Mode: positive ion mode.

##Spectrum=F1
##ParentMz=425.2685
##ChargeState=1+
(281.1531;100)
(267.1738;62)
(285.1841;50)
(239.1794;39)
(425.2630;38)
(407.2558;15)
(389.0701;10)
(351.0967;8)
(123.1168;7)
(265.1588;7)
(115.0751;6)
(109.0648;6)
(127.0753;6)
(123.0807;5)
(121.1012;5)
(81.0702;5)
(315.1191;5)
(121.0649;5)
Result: Composition C27H37O4+; not identified further. Confidence 0.98. tR 12.8 min.
Peaks:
  81.0702 C6H9+
  109.0648 C7H9O+
  115.0751 C6H11O2+
  121.0649 C8H9O+
  123.0807 C8H11O+
  123.1168 C9H15+
  127.0753 C7H11O2+
  239.1794 C18H23+
  265.1588 C19H21O+
  267.1738 C19H23O+
  281.1531 C19H21O2+
  285.1841 C19H25O2+

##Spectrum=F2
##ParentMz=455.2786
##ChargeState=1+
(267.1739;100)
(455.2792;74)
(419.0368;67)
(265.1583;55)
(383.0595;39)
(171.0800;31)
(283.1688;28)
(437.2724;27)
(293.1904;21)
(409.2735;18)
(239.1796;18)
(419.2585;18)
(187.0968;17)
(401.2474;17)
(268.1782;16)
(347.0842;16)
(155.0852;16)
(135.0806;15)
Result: Composition C28H39O5+; not identified further. Likely class: Steroids and steroid derivatives. Confidence 0.99. tR 12.8 min.
Peaks:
  135.0806 C9H11O+
  155.0852 C12H11+
  171.0800 C12H11O+
  187.0968 C9H15O4+
  239.1796 C18H23+
  265.1583 C19H21O+
  267.1739 C19H23O+
  283.1688 C19H23O2+
  293.1904 C21H25O+
  401.2474 C28H33O2+ (loss of 3 H2O)
  409.2735 C27H37O3+ (loss of CH2O2)
  419.2585 C28H35O3+ (loss of 2 H2O)
  455.2792 C28H39O5+ (precursor)

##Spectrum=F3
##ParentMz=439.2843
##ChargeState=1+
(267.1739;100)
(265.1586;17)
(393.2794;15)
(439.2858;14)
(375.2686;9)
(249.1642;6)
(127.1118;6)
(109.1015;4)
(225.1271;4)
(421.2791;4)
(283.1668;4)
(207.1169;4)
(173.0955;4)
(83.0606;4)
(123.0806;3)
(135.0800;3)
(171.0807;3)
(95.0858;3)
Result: Composition C28H39O4+; not identified further. Likely class: Steroids and steroid derivatives. Confidence 1.00. tR 12.8 min.
Peaks:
  109.1015 C8H13+
  127.1118 C8H15O+
  225.1271 C16H17O+
  249.1642 C19H21+
  265.1586 C19H21O+
  267.1739 C19H23O+
  375.2686 C27H35O+ (loss of CH2O2 + H2O)
  393.2794 C27H37O2+ (loss of CH2O2)
  439.2858 C28H39O4+ (precursor)

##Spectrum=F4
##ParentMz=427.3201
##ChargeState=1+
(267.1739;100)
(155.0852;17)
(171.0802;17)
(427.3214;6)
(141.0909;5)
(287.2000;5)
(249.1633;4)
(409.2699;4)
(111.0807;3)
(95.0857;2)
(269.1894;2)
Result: Composition C28H43O3+; not identified further. Likely class: Steroids and steroid derivatives. Confidence 1.00. tR 12.9 min.
Peaks:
  141.0909 C8H13O2+
  155.0852 C12H11+
  171.0802 C12H11O+
  267.1739 C19H23O+
  287.2000 C19H27O2+
  427.3214 C28H43O3+ (precursor)

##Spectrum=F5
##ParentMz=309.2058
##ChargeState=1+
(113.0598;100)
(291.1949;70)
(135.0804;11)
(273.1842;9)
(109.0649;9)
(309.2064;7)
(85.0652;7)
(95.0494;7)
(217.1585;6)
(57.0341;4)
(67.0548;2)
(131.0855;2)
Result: Composition C18H29O4+; not identified further. Confidence 0.97. tR 12.9 min.
Peaks:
  85.0652 C5H9O+
  95.0494 C6H7O+
  109.0649 C7H9O+
  113.0598 C6H9O2+
  135.0804 C9H11O+
  217.1585 C15H21O+ (loss of C3H8O3)
  273.1842 C18H25O2+ (loss of 2 H2O)
  291.1949 C18H27O3+ (loss of H2O)
  309.2064 C18H29O4+ (precursor)

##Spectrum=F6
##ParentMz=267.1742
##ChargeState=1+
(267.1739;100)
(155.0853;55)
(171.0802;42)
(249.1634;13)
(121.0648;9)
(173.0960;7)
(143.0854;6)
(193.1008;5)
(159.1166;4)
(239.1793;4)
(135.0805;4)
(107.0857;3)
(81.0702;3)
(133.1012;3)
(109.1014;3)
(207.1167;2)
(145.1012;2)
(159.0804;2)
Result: Composition C19H23O+; not identified further. Likely class: Steroids and steroid derivatives. Confidence 1.00. Co-elutes with F4, which gives this ion as a fragment: possibly formed in the source. tR 12.9 min.
Peaks:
  81.0702 C6H9+
  107.0857 C8H11+
  109.1014 C8H13+
  121.0648 C8H9O+
  133.1012 C10H13+
  135.0805 C9H11O+
  143.0854 C11H11+
  145.1012 C11H13+
  155.0853 C12H11+
  159.1166 C12H15+
  171.0802 C12H11O+ (loss of C7H12)
  173.0960 C12H13O+ (loss of C7H10)
  193.1008 C15H13+ (loss of C4H10O)
  207.1167 C16H15+ (loss of C3H8O)
  239.1793 C18H23+ (loss of CO)
  249.1634 C19H21+ (loss of H2O)
  267.1739 C19H23O+ (precursor)

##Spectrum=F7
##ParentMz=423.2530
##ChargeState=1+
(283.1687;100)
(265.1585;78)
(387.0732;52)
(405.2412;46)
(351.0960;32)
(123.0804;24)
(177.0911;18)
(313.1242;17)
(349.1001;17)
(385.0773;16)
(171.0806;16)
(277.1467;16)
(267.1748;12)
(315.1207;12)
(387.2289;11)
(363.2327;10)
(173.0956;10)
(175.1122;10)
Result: Composition C27H35O4+; not identified further. Confidence 0.92. tR 12.9 min.
Peaks:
  123.0804 C8H11O+
  171.0806 C12H11O+
  173.0956 C12H13O+
  175.1122 C12H15O+
  177.0911 C11H13O2+
  265.1585 C19H21O+
  267.1748 C19H23O+
  283.1687 C19H23O2+
  363.2327 C25H31O2+ (loss of C2H4O2)
  405.2412 C27H33O3+ (loss of H2O)

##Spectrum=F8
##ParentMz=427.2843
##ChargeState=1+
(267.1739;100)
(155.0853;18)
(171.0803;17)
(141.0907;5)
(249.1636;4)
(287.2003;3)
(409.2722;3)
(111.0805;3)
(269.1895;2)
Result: Composition C27H39O4+; not identified further. Likely class: Steroids and steroid derivatives. Confidence 0.98. tR 13.0 min.
Peaks:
  141.0907 C8H13O2+
  155.0853 C12H11+
  171.0803 C12H11O+
  249.1636 C19H21+
  267.1739 C19H23O+

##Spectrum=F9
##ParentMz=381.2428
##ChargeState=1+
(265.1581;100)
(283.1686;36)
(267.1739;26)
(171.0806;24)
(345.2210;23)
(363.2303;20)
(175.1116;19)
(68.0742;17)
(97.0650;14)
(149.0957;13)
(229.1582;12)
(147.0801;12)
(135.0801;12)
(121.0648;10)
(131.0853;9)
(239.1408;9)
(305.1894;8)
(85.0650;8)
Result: Best ion formula, uncertain: C25H33O3+. Confidence 0.78. tR 13.0 min.
Peaks:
  85.0650 C5H9O+
  97.0650 C6H9O+
  121.0648 C8H9O+
  131.0853 C10H11+
  135.0801 C9H11O+
  147.0801 C10H11O+
  149.0957 C10H13O+
  171.0806 C12H11O+
  175.1116 C12H15O+
  229.1582 C16H21O+
  265.1581 C19H21O+
  267.1739 C19H23O+
  283.1686 C19H23O2+ (loss of C6H10O)
  305.1894 C22H25O+ (loss of C3H8O2)
  345.2210 C25H29O+ (loss of 2 H2O)

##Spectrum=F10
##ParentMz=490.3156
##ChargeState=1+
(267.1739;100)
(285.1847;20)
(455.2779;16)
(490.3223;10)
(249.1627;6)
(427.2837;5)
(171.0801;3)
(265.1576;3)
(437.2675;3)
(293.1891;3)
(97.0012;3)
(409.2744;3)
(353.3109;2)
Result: C28H44NO6+; most likely C28H40O6 as [M+NH4]+. No structure assigned. Likely class: Steroids and steroid derivatives. Confidence 0.97. tR 13.1 min.
Peaks:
  267.1739 C19H23O+
  285.1847 C19H25O2+
  427.2837 C27H39O4+ (loss of CH5NO2)
  455.2779 C28H39O5+ (loss of H2O + NH3)

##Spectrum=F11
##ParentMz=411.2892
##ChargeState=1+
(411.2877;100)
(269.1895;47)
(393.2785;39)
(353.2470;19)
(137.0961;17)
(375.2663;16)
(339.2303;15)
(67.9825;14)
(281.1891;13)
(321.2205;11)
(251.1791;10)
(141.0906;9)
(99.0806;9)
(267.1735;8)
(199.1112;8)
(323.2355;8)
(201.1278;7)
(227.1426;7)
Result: Composition C27H39O3+; not identified further. Likely class: Steroids and steroid derivatives. Confidence 0.99. tR 13.1 min.
Peaks:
  99.0806 C6H11O+
  137.0961 C9H13O+
  141.0906 C8H13O2+
  199.1112 C14H15O+
  201.1278 C14H17O+
  227.1426 C16H19O+
  251.1791 C19H23+
  267.1735 C19H23O+
  269.1895 C19H25O+
  281.1891 C20H25O+
  321.2205 C23H29O+ (loss of C4H10O2)
  353.2470 C24H33O2+ (loss of C3H6O)
  393.2785 C27H37O2+ (loss of H2O)
  411.2877 C27H39O3+ (precursor)

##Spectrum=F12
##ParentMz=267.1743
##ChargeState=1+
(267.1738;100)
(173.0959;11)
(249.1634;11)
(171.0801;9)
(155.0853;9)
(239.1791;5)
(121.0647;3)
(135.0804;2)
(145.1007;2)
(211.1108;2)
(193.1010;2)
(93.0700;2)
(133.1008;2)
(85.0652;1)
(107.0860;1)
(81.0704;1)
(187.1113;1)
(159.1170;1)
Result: Composition C19H23O+; not identified further. Likely class: Steroids and steroid derivatives. Confidence 1.00. tR 13.1 min.
Peaks:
  81.0704 C6H9+
  85.0652 C5H9O+
  93.0700 C7H9+
  107.0860 C8H11+
  121.0647 C8H9O+
  133.1008 C10H13+
  135.0804 C9H11O+
  145.1007 C11H13+
  155.0853 C12H11+
  159.1170 C12H15+
  171.0801 C12H11O+ (loss of C7H12)
  173.0959 C12H13O+ (loss of C7H10)
  187.1113 C13H15O+ (loss of C6H8)
  193.1010 C15H13+ (loss of C4H10O)
  211.1108 C15H15O+ (loss of C4H8)
  239.1791 C18H23+ (loss of CO)
  249.1634 C19H21+ (loss of H2O)
  267.1738 C19H23O+ (precursor)

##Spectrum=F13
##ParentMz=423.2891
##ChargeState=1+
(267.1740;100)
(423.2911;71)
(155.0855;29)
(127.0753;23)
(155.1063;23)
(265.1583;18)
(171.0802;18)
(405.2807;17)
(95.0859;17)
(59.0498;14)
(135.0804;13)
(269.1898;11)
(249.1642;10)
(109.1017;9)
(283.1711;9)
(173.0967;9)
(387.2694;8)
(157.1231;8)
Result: Composition C28H39O3+; not identified further. Likely class: Steroids and steroid derivatives. Confidence 1.00. tR 13.1 min.
Peaks:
  59.0498 C3H7O+
  95.0859 C7H11+
  109.1017 C8H13+
  127.0753 C7H11O2+
  135.0804 C9H11O+
  155.0855 C12H11+
  155.1063 C9H15O2+
  157.1231 C9H17O2+
  171.0802 C12H11O+
  173.0967 C12H13O+
  249.1642 C19H21+
  265.1583 C19H21O+
  267.1740 C19H23O+
  269.1898 C19H25O+
  387.2694 C28H35O+ (loss of 2 H2O)
  423.2911 C28H39O3+ (precursor)

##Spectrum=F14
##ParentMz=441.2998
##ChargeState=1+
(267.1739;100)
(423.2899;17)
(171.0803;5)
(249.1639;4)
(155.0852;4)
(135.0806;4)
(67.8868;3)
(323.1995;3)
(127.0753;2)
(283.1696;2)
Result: Composition C28H41O4+; not identified further. Confidence 0.99. tR 13.1 min.
Peaks:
  171.0803 C12H11O+
  267.1739 C19H23O+
  423.2899 C28H39O3+ (loss of H2O)

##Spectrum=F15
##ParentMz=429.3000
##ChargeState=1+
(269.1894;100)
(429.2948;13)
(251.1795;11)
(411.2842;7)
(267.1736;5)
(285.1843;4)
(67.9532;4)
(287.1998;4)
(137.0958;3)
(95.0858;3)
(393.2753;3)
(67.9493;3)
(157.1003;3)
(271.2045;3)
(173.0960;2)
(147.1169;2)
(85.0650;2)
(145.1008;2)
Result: Composition C27H41O4+; not identified further. Likely class: Steroids and steroid derivatives. Confidence 1.00. tR 13.2 min.
Peaks:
  251.1795 C19H23+
  267.1736 C19H23O+
  269.1894 C19H25O+
  285.1843 C19H25O2+
  429.2948 C27H41O4+ (precursor)

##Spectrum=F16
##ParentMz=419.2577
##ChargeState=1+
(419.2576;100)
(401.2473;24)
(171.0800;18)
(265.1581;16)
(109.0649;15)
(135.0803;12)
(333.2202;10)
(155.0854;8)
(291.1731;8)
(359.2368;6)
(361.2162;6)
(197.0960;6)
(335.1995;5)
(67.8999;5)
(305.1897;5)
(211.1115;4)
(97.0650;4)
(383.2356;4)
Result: Best ion formula, uncertain: C28H35O3+. Confidence 0.81. tR 13.2 min.
Peaks:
  97.0650 C6H9O+
  109.0649 C7H9O+
  135.0803 C9H11O+
  155.0854 C12H11+
  171.0800 C12H11O+
  197.0960 C14H13O+
  211.1115 C15H15O+
  265.1581 C19H21O+
  305.1897 C22H25O+
  333.2202 C24H29O+ (loss of C4H6O2)
  335.1995 C23H27O2+ (loss of C5H8O)
  359.2368 C26H31O+ (loss of C2H4O2)
  361.2162 C25H29O2+ (loss of C3H6O)
  401.2473 C28H33O2+ (loss of H2O)
  419.2576 C28H35O3+ (precursor)

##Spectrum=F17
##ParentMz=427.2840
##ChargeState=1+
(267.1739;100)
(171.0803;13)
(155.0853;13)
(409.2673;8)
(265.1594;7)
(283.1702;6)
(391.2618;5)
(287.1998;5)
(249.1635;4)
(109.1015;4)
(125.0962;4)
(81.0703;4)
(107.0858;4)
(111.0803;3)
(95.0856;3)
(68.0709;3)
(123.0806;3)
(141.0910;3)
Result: Composition C27H39O4+; not identified further. Likely class: Steroids and steroid derivatives. Confidence 0.98. tR 13.2 min.
Peaks:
  109.1015 C8H13+
  125.0962 C8H13O+
  155.0853 C12H11+
  171.0803 C12H11O+
  249.1635 C19H21+
  265.1594 C19H21O+
  267.1739 C19H23O+
  283.1702 C19H23O2+
  287.1998 C19H27O2+

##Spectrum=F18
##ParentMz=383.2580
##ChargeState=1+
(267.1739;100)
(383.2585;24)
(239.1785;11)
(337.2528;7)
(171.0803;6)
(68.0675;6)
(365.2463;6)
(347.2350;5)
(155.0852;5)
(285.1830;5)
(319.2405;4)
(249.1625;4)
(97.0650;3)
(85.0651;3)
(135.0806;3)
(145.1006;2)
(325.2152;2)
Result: Composition C25H35O3+; not identified further. Confidence 0.99. tR 13.2 min.
Peaks:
  155.0852 C12H11+
  171.0803 C12H11O+
  239.1785 C18H23+
  267.1739 C19H23O+
  337.2528 C24H33O+ (loss of CH2O2)
  365.2463 C25H33O2+ (loss of H2O)
  383.2585 C25H35O3+ (precursor)

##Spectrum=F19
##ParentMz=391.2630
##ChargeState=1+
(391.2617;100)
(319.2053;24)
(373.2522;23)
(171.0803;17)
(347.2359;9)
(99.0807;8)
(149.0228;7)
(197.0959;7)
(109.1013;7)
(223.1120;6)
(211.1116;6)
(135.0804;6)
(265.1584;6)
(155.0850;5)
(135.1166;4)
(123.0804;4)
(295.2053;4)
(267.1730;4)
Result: Best ion formula, uncertain: C27H35O2+. Confidence 0.76. tR 13.2 min.
Peaks:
  99.0807 C6H11O+
  109.1013 C8H13+
  123.0804 C8H11O+
  135.0804 C9H11O+
  135.1166 C10H15+
  155.0850 C12H11+
  171.0803 C12H11O+
  197.0959 C14H13O+
  211.1116 C15H15O+
  223.1120 C16H15O+
  265.1584 C19H21O+
  295.2053 C21H27O+ (loss of C6H8O)
  319.2053 C23H27O+ (loss of C4H8O)
  347.2359 C25H31O+ (loss of C2H4O)
  373.2522 C27H33O+ (loss of H2O)
  391.2617 C27H35O2+ (precursor)

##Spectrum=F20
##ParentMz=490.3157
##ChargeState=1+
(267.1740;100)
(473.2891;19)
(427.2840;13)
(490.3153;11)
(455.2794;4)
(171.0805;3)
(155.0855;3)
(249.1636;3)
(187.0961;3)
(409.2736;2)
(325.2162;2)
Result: C28H44NO6+; most likely C28H40O6 as [M+NH4]+. No structure assigned. Likely class: Steroids and steroid derivatives. Confidence 0.99. tR 13.2 min.
Peaks:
  267.1740 C19H23O+
  427.2840 C27H39O4+ (loss of CH5NO2)
  473.2891 C28H41O6+ (loss of NH3)
  490.3153 C28H44NO6+ (precursor)

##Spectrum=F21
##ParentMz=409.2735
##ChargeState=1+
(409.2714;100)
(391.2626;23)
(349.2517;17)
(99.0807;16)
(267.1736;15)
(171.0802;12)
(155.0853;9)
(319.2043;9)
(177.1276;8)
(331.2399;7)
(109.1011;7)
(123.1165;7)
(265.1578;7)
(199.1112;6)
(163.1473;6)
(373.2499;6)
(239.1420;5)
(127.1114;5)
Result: Composition C27H37O3+; not identified further. Confidence 0.95. tR 13.3 min.
Peaks:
  99.0807 C6H11O+
  109.1011 C8H13+
  123.1165 C9H15+
  127.1114 C8H15O+
  155.0853 C12H11+
  163.1473 C12H19+
  171.0802 C12H11O+
  177.1276 C12H17O+
  199.1112 C14H15O+
  265.1578 C19H21O+
  267.1736 C19H23O+
  349.2517 C25H33O+ (loss of C2H4O2)
  391.2626 C27H35O2+ (loss of H2O)
  409.2714 C27H37O3+ (precursor)

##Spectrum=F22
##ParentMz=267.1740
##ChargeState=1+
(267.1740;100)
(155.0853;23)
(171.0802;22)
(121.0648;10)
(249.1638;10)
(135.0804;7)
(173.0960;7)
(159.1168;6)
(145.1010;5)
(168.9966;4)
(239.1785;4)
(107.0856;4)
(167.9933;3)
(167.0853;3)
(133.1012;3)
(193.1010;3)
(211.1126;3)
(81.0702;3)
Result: Composition C19H23O+; not identified further. Likely class: Steroids and steroid derivatives. Confidence 1.00. Possibly an in-source product of F20. tR 13.3 min.
Peaks:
  81.0702 C6H9+
  107.0856 C8H11+
  121.0648 C8H9O+
  133.1012 C10H13+
  135.0804 C9H11O+
  145.1010 C11H13+
  155.0853 C12H11+
  159.1168 C12H15+
  167.0853 C13H11+
  171.0802 C12H11O+ (loss of C7H12)
  173.0960 C12H13O+ (loss of C7H10)
  193.1010 C15H13+ (loss of C4H10O)
  211.1126 C15H15O+ (loss of C4H8)
  239.1785 C18H23+ (loss of CO)
  249.1638 C19H21+ (loss of H2O)
  267.1740 C19H23O+ (precursor)

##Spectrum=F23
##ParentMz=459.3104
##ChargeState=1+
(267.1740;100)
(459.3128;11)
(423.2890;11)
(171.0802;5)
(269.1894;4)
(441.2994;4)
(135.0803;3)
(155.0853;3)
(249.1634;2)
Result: Composition C28H43O5+; not identified further. Likely class: Steroids and steroid derivatives. Confidence 0.99. tR 13.3 min.
Peaks:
  171.0802 C12H11O+
  267.1740 C19H23O+
  269.1894 C19H25O+
  423.2890 C28H39O3+ (loss of 2 H2O)
  459.3128 C28H43O5+ (precursor)

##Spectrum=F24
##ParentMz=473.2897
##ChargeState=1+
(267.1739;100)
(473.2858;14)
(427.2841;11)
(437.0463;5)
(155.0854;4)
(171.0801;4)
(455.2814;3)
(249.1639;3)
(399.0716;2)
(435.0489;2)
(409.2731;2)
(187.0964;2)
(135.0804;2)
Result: Composition C28H41O6+; not identified further. Likely class: Steroids and steroid derivatives. Confidence 1.00. May be an in-source fragment of F20. tR 13.3 min.
Peaks:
  155.0854 C12H11+
  267.1739 C19H23O+
  427.2841 C27H39O4+ (loss of CH2O2)
  473.2858 C28H41O6+ (precursor)

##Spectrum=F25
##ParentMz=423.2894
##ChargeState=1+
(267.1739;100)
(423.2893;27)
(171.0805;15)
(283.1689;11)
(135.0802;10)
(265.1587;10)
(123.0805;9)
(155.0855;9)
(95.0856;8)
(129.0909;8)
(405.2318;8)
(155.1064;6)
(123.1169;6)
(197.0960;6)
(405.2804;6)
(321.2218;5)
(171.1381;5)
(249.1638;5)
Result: Composition C28H39O3+; not identified further. Likely class: Steroids and steroid derivatives. Confidence 1.00. tR 13.3 min.
Peaks:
  95.0856 C7H11+
  123.0805 C8H11O+
  123.1169 C9H15+
  129.0909 C7H13O2+
  135.0802 C9H11O+
  155.0855 C12H11+
  155.1064 C9H15O2+
  171.0805 C12H11O+
  171.1381 C10H19O2+
  197.0960 C14H13O+
  249.1638 C19H21+
  265.1587 C19H21O+
  267.1739 C19H23O+
  283.1689 C19H23O2+
  321.2218 C23H29O+
  423.2893 C28H39O3+ (precursor)

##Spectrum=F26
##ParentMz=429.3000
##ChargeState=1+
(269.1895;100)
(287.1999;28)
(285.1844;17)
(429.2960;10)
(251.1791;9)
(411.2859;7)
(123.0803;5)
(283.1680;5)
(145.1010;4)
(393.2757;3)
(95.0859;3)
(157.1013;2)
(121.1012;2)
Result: Composition C27H41O4+; not identified further. Confidence 1.00. tR 13.4 min.
Peaks:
  123.0803 C8H11O+
  145.1010 C11H13+
  251.1791 C19H23+
  269.1895 C19H25O+
  285.1844 C19H25O2+
  287.1999 C19H27O2+
  429.2960 C27H41O4+ (precursor)

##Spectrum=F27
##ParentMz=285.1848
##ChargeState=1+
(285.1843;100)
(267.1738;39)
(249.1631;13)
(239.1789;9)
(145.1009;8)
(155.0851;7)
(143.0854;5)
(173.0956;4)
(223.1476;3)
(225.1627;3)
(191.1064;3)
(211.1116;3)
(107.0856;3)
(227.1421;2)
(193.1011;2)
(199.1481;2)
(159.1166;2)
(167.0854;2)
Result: Composition C19H25O2+; not identified further. Confidence 1.00. Co-elutes with F26, which gives this ion as a fragment: possibly formed in the source. tR 13.4 min.
Peaks:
  107.0856 C8H11+
  143.0854 C11H11+
  145.1009 C11H13+
  155.0851 C12H11+
  159.1166 C12H15+
  167.0854 C13H11+
  173.0956 C12H13O+
  191.1064 C12H15O2+ (loss of C7H10)
  199.1481 C15H19+ (loss of C4H6O2)
  211.1116 C15H15O+ (loss of C4H10O)
  223.1476 C17H19+ (loss of C2H6O2)
  227.1421 C16H19O+ (loss of C3H6O)
  239.1789 C18H23+ (loss of CH2O2)
  249.1631 C19H21+ (loss of 2 H2O)
  267.1738 C19H23O+ (loss of H2O)
  285.1843 C19H25O2+ (precursor)

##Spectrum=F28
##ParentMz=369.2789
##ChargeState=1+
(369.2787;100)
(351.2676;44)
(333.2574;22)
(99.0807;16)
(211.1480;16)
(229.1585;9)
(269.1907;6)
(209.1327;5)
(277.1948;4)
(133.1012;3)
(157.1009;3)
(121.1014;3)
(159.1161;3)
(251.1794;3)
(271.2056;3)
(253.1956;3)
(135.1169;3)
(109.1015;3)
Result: Composition C25H37O2+; not identified further. Confidence 1.00. tR 13.4 min.
Peaks:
  99.0807 C6H11O+
  109.1015 C8H13+
  133.1012 C10H13+
  135.1169 C10H15+
  157.1009 C12H13+
  159.1161 C12H15+
  209.1327 C16H17+
  211.1480 C16H19+
  229.1585 C16H21O+
  251.1794 C19H23+
  253.1956 C19H25+
  269.1907 C19H25O+
  271.2056 C19H27O+ (loss of C6H10O)
  333.2574 C25H33+ (loss of 2 H2O)
  351.2676 C25H35O+ (loss of H2O)
  369.2787 C25H37O2+ (precursor)

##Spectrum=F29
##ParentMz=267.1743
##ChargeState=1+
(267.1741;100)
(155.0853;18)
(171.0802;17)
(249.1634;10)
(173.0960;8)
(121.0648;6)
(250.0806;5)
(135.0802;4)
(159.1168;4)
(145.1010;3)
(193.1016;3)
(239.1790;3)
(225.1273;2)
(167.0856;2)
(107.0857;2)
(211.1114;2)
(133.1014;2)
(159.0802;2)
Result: Composition C19H23O+; not identified further. Likely class: Steroids and steroid derivatives. Confidence 1.00. tR 13.5 min.
Peaks:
  107.0857 C8H11+
  121.0648 C8H9O+
  133.1014 C10H13+
  135.0802 C9H11O+
  145.1010 C11H13+
  155.0853 C12H11+
  159.0802 C11H11O+
  159.1168 C12H15+
  167.0856 C13H11+
  171.0802 C12H11O+ (loss of C7H12)
  173.0960 C12H13O+ (loss of C7H10)
  193.1016 C15H13+ (loss of C4H10O)
  211.1114 C15H15O+ (loss of C4H8)
  225.1273 C16H17O+ (loss of C3H6)
  239.1790 C18H23+ (loss of CO)
  249.1634 C19H21+ (loss of H2O)
  267.1741 C19H23O+ (precursor)

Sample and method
Species: Solanum capsicoides
Mass spectrometer: Q Exactive Plus
Preparation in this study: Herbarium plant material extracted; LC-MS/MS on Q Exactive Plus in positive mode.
Sample metadata: material: herbarium plant specimen; method: positive mode, Q Exactive Plus
Project: RFA Herbarium Solanum samples 2018
Tags: Solanum, Herbarium
